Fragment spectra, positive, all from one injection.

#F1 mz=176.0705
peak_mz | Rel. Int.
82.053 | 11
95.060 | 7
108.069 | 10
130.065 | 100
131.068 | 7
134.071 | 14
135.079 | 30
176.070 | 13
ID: Ion C10H10NO2+, likely [M+H]+ of C10H9NO2; structure open. (p = 0.99). Elutes at 0.1 min.
Chance of each structure for C10H9NO2 [M+H]+: Indole-3-acetic acid, O=C(O)Cc1c[nH]c2ccccc12 (0.43); something else (0.57)
Annotated peaks: 130.065 C9H8N+; 176.070 precursor

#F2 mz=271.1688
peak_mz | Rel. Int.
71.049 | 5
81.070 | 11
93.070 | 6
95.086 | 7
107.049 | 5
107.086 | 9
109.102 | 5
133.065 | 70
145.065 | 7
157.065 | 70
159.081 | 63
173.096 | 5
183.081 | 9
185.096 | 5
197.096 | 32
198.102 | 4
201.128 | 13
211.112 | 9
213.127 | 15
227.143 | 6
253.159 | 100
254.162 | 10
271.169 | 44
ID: [M+H]+ of Estrone (C18H22O2); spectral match. C12CCc3cc(O)ccc3C1CCC1(C)C(=O)CCC21. (Lipids and lipid-like molecules / Steroids and steroid derivatives). Elutes at 0.2 min.
Annotated peaks: 71.049 C4H7O+; 81.070 C6H9+; 93.070 C7H9+; 95.086 C7H11+; 107.049 C7H7O+; 107.086 C8H11+; 109.102 C8H13+; 133.065 C9H9O+; 145.065 C10H9O+; 157.065 C11H9O+; 159.081 C11H11O+; 173.096 C12H13O+; 183.081 C13H11O+; 185.096 C13H13O+; 197.096 C14H13O+; 201.128 C14H17O+; 211.112 C15H15O+; 213.127 C15H17O+; 253.159 C18H21O+; 271.169 precursor

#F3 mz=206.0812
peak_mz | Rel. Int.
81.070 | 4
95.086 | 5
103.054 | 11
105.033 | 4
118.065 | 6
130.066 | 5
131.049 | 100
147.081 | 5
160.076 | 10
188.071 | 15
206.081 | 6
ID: Ion C11H12NO3+, likely [M+H]+ of C11H11NO3; structure open. (p = 0.75). Elutes at 0.3 min.
Annotated peaks: 81.070 C6H9+; 103.054 C8H7+; 105.033 C7H5O+; 118.065 C8H8N+; 130.066 C9H8N+; 131.049 C9H7O+; 147.081 C10H11O+; 160.076 C10H10NO+; 188.071 C11H10NO2+; 206.081 precursor

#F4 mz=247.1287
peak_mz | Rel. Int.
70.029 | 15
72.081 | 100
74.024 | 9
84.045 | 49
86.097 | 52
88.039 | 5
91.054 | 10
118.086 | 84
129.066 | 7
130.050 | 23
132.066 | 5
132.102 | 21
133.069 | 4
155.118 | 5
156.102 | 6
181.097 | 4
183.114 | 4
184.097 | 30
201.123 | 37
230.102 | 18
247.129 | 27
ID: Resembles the [M+H]+ spectrum of gamma-Glutamylleucine (CC(C)CC(NC(=O)CCC(N)C(=O)O)C(=O)O, m/z 261.1445); the precursor differs by -CH2. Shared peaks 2, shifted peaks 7. Likely C10H18N2O5, observed as [M+H]+. The link is tentative. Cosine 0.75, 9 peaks. Elutes at 0.5 min.
Annotated peaks: 70.029 C3H4NO+; 72.081 C4H10N+; 84.045 C4H6NO+; 86.097 C5H12N+; 88.039 C3H6NO2+; 118.086 C5H12NO2+; 130.050 C5H8NO3+; 132.102 C6H14NO2+; 156.102 C8H14NO2+; 184.097 C9H14NO3+; 230.102 C10H16NO5+; 247.129 precursor

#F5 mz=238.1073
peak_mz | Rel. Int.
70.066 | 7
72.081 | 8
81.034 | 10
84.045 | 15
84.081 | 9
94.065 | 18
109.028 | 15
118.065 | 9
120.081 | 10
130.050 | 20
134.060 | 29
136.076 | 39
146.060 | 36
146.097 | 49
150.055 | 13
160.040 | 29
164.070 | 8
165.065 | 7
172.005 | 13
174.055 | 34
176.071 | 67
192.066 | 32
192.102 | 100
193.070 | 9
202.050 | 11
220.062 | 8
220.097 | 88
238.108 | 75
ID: Ion C12H16NO4+, likely [M+H]+ of C12H15NO4; structure open. (p = 0.94). Elutes at 0.6 min.
Chance of each structure for C12H15NO4 [M+H]+: 2-anilinohexanedioic acid, O=C(O)CCCC(Nc1ccccc1)C(=O)O (0.06); 1-carboxyethylphenylalanine, CC(NC(Cc1ccccc1)C(=O)O)C(=O)O (0.05); something else (0.89)
Annotated peaks: 70.066 C4H8N+; 72.081 C4H10N+; 81.034 C5H5O+; 84.045 C4H6NO+; 84.081 C5H10N+; 94.065 C6H8N+; 109.028 C6H5O2+; 118.065 C8H8N+; 120.081 C8H10N+; 130.050 C5H8NO3+; 134.060 C8H8NO+; 136.076 C8H10NO+; 146.060 C9H8NO+; 146.097 C10H12N+; 150.055 C8H8NO2+; 160.040 C9H6NO2+; 164.070 C9H10NO2+; 174.055 C10H8NO2+; 176.071 C10H10NO2+; 192.066 C10H10NO3+; 192.102 C11H14NO2+; 220.097 C12H14NO3+; 238.108 precursor

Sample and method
Source: Homo sapiens
Instrument: Q Exactive
Material: urine
Method: C18 positive ESI, Q Exactive
Extract: methanol
Clinical group: healthy
Title: Amerindians UrbanizationGradient
MassIVE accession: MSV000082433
